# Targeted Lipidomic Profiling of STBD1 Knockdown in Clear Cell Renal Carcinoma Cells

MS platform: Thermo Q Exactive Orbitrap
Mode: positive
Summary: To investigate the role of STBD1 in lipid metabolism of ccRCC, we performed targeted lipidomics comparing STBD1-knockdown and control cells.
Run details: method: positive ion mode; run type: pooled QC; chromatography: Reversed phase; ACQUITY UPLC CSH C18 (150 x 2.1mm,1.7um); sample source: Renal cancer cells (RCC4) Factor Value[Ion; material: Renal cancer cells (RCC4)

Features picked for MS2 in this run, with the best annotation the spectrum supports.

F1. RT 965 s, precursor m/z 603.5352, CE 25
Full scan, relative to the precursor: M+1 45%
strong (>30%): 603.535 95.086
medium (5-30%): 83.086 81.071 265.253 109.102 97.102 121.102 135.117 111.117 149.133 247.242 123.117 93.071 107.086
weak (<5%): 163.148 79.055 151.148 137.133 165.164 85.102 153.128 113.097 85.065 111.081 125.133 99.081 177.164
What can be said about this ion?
Ion formula C39H71O4+; adduct and structure open. Class: Glycerolipids.

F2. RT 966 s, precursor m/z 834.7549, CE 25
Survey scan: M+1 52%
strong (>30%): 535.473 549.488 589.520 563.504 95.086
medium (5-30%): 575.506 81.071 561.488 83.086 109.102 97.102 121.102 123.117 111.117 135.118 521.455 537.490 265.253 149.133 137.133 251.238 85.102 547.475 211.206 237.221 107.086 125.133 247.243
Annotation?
[M+NH4]+ of TG 49:2, C52H96O6 (rule-based lipid annotation).

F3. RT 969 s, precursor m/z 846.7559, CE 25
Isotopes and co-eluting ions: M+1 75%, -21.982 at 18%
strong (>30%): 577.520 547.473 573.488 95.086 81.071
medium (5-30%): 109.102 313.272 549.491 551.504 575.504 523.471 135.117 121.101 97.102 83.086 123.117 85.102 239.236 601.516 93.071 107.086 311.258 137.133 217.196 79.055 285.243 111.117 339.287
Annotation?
[M+NH4]+ of TG 50:3, C53H96O6 (rule-based lipid annotation).

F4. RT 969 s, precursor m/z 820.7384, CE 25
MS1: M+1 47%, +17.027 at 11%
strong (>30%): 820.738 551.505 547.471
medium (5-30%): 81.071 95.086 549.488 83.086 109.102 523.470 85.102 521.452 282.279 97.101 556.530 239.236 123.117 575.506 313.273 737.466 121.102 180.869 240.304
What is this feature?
Likely formula C51H94O6 ([M+NH4]+, ion C51H98NO6+).

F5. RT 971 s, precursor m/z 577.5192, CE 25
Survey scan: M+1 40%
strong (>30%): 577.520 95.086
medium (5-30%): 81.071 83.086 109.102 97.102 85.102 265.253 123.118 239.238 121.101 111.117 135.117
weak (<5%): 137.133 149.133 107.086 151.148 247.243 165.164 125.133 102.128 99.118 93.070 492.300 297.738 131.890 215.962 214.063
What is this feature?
Ion formula C37H69O4+; adduct and structure open.

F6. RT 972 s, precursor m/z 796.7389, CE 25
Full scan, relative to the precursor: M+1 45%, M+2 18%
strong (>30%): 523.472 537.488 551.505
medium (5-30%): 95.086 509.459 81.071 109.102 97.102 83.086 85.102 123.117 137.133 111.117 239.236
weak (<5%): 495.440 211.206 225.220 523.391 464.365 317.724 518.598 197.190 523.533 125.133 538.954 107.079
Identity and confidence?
Lipid: TG 46:0 (C49H94O6, [M+NH4]+).

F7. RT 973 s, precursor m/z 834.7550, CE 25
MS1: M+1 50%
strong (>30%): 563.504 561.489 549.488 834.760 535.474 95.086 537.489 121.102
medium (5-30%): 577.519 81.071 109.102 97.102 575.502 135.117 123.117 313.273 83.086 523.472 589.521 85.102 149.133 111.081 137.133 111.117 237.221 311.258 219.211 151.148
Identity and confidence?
Lipid: TG 49:2 (C52H96O6, [M+NH4]+).

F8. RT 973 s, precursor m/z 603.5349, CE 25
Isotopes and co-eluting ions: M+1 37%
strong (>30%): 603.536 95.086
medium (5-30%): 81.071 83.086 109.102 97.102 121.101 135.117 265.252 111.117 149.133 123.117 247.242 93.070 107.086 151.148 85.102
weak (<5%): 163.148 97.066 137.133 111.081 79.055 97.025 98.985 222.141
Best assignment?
Ion formula C39H71O4+; adduct and structure open.

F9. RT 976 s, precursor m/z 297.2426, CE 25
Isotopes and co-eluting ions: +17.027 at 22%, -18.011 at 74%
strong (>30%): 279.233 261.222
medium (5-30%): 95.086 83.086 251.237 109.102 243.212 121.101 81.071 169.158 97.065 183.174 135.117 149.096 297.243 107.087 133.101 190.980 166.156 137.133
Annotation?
Ion formula C18H33O3+; adduct and structure open.

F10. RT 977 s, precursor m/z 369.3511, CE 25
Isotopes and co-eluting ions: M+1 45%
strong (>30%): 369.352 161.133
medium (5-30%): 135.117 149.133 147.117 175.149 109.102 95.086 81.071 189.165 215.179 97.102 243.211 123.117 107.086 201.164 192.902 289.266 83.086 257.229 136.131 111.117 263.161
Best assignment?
Ion formula C27H45+; adduct and structure open.

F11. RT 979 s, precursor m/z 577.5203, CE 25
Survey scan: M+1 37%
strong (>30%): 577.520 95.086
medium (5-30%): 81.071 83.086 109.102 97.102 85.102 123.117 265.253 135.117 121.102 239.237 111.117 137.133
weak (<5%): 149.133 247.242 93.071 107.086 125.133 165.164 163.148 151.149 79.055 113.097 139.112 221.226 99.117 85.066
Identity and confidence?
Ion formula C37H69O4+; adduct and structure open.

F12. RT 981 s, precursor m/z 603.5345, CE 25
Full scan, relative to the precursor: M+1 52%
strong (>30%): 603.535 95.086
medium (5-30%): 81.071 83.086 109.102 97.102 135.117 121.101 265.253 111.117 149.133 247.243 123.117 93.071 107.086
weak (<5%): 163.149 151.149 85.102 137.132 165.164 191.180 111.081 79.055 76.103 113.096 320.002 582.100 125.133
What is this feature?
Ion formula C39H71O4+; adduct and structure open.

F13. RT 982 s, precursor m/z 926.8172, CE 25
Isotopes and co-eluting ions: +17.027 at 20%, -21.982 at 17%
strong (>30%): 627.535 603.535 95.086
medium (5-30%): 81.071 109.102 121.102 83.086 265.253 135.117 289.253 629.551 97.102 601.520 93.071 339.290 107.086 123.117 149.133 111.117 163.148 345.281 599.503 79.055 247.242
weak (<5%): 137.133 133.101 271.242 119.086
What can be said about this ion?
Level 3: TG 56:5 | C59H104O6 | [M+NH4]+. Only the total of carbons and double bonds is known.

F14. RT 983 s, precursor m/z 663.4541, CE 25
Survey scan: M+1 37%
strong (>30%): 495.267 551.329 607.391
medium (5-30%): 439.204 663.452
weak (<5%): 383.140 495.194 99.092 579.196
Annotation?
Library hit: Tris(2,4-di-tert-butylphenyl)phosphate; C42H63O4P; [M+H]+; CC(C)(C)c1ccc(OP(=O)(Oc2ccc(C(C)(C)C)cc2C(C)(C)C)Oc2ccc(C(C)(C)C)cc2C(C)(C)C)c(C(C)(C)C)c1.

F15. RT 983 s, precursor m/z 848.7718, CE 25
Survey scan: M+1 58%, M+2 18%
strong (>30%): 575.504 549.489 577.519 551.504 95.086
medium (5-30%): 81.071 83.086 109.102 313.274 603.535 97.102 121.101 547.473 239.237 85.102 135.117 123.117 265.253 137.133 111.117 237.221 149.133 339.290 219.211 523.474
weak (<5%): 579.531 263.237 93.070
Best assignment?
Level 3: TG 50:2 | C53H98O6 | [M+NH4]+.

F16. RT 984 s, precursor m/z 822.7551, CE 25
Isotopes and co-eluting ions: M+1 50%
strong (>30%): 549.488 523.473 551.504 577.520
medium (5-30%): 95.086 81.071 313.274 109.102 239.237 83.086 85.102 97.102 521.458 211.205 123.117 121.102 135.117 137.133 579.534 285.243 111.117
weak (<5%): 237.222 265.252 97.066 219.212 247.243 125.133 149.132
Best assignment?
Lipid: TG 48:1 (C51H96O6, [M+NH4]+).

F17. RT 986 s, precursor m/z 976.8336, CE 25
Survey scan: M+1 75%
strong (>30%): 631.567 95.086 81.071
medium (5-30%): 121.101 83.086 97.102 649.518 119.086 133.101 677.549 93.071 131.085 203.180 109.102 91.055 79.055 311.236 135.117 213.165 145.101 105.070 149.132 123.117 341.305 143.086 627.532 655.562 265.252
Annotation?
Best ion formula, uncertain: C63H110NO6+.

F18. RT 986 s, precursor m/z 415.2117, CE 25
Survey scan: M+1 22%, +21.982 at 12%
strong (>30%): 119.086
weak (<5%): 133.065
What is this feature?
Ion formula C24H31O6+; adduct and structure open.
Candidates, with the chance of each: Schizandrin, COc1cc2c(c(OC)c1OC)-c1c(cc(OC)c(OC)c1OC)CC(C)(O)C(C)C2 as [M+H-H2O]+: 0.27; CCc1ccc(C2OC3COC(c4ccc(CC)cc4)OC3C(C(O)CO)O2)cc1 as [M+H]+: 0.03; other: 0.70

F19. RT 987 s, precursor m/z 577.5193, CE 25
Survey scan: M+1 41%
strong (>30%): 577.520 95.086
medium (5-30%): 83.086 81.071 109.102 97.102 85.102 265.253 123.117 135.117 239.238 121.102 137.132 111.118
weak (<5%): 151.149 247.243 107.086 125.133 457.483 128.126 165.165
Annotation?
Ion formula C37H69O4+; adduct and structure open. Class: Glycerolipids.

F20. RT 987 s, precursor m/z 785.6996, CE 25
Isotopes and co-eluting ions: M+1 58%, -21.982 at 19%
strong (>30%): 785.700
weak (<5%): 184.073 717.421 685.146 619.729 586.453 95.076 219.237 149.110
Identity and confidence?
Unassigned.

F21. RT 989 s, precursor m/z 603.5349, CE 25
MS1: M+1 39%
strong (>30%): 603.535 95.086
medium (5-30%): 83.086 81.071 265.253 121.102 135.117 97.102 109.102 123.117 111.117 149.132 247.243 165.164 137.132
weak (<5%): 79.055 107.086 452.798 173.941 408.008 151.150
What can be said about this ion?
Ion formula C39H71O4+; adduct and structure open. Class: Glycerolipids.

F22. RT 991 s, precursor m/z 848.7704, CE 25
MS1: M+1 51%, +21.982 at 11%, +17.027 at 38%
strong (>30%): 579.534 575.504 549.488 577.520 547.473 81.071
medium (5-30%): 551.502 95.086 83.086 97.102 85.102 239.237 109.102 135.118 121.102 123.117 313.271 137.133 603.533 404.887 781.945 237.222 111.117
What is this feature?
Level 3: TG 50:2 | C53H98O6 | [M+NH4]+.
